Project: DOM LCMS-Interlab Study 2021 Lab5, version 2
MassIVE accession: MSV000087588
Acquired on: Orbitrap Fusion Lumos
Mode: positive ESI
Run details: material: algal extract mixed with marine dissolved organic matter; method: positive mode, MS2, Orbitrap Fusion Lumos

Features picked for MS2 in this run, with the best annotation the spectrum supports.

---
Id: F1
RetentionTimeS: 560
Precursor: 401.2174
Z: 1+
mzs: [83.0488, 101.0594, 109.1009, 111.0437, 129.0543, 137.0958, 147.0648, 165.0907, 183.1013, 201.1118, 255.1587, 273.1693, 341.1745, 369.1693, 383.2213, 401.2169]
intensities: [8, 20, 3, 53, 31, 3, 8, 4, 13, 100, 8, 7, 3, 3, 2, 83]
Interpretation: The ion is C20H33O8+. Confidence 1.00.

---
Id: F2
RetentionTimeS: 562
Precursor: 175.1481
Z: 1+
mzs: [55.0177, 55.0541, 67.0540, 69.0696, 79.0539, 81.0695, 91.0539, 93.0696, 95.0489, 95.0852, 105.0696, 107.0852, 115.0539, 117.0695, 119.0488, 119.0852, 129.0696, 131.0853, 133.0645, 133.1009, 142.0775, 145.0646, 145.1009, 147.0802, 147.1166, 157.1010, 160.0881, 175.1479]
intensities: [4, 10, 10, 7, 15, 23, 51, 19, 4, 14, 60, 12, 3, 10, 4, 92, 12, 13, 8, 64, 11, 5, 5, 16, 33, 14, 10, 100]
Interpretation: Fragments: 133.1009 C10H13+, 119.0852 C9H11+. The ion is C13H19+. Confidence 1.00.

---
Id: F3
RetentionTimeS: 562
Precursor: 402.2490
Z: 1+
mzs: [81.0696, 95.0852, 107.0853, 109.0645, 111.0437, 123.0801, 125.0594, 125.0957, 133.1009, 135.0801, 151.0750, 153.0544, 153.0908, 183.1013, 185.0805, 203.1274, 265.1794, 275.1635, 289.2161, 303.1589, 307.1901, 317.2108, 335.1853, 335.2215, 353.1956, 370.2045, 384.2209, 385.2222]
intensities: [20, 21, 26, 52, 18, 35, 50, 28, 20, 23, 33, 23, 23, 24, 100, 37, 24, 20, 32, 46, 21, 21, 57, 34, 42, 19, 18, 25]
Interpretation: Fragment formulas: 335.1853 C19H27O5+, 185.0805 C9H13O4+, 109.0645 C7H9O+. Likely formula C20H32O7 ([M+NH4]+, ion C20H36NO7+). Confidence 0.95.

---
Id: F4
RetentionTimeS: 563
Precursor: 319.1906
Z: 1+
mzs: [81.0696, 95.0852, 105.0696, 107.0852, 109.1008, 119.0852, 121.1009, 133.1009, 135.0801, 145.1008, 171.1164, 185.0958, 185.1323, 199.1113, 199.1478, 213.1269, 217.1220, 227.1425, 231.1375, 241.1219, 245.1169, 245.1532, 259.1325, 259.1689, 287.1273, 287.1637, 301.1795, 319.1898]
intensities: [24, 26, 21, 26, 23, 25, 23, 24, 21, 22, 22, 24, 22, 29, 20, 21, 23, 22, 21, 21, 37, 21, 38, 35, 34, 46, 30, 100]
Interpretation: Peaks explained: 301.1795 C19H25O3+, 287.1637 C18H23O3+, 259.1689 C17H23O2+, 259.1325 C16H19O3+, 245.1169 C15H17O3+, 199.1113 C14H15O+. The ion is C19H27O4+. Confidence 1.00.

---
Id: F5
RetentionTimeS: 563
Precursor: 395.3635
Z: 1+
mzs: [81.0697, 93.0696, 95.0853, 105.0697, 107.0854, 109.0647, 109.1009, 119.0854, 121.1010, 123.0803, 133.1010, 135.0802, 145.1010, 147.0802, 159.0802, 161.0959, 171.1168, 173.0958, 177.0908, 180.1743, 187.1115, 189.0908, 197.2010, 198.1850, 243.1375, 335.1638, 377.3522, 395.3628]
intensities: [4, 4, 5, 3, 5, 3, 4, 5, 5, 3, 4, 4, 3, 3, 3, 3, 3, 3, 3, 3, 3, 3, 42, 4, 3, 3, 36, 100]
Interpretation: Tentative composition C24H47N2O2+. Confidence 0.87.

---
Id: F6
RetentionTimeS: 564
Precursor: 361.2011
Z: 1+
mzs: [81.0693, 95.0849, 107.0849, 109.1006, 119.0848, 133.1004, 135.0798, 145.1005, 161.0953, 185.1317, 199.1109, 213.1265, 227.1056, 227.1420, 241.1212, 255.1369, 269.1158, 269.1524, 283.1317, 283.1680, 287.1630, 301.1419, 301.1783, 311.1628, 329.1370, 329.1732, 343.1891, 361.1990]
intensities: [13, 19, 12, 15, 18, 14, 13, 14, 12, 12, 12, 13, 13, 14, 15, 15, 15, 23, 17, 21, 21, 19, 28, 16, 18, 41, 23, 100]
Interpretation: The ion is C21H29O5+. Confidence 1.00.

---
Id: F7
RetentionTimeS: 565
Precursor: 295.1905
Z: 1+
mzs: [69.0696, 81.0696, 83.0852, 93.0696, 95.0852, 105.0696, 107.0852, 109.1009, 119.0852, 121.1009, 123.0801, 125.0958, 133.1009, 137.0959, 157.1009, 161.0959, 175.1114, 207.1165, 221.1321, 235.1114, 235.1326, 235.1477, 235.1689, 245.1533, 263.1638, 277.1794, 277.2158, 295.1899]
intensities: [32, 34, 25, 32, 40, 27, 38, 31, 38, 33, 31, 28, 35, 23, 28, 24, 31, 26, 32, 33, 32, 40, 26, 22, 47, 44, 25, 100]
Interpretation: Fragments: 277.1794 C17H25O3+, 263.1638 C16H23O3+. The ion is C17H27O4+. Confidence 0.99.

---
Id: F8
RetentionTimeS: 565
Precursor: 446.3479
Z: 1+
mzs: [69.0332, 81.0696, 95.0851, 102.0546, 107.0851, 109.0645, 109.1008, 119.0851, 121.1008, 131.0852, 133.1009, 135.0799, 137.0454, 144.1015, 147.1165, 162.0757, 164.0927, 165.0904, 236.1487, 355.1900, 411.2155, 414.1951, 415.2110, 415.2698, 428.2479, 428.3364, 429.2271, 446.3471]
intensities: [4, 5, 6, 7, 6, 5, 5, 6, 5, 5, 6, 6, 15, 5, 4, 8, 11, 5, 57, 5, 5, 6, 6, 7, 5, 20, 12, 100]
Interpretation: Fragment formulas: 428.3364 C24H46NO5+, 236.1487 C10H22NO5+, 162.0757 C6H12NO4+, 102.0546 C4H8NO2+. Lipid: LDGTS 14:0 (C24H47NO6, [M+H]+).
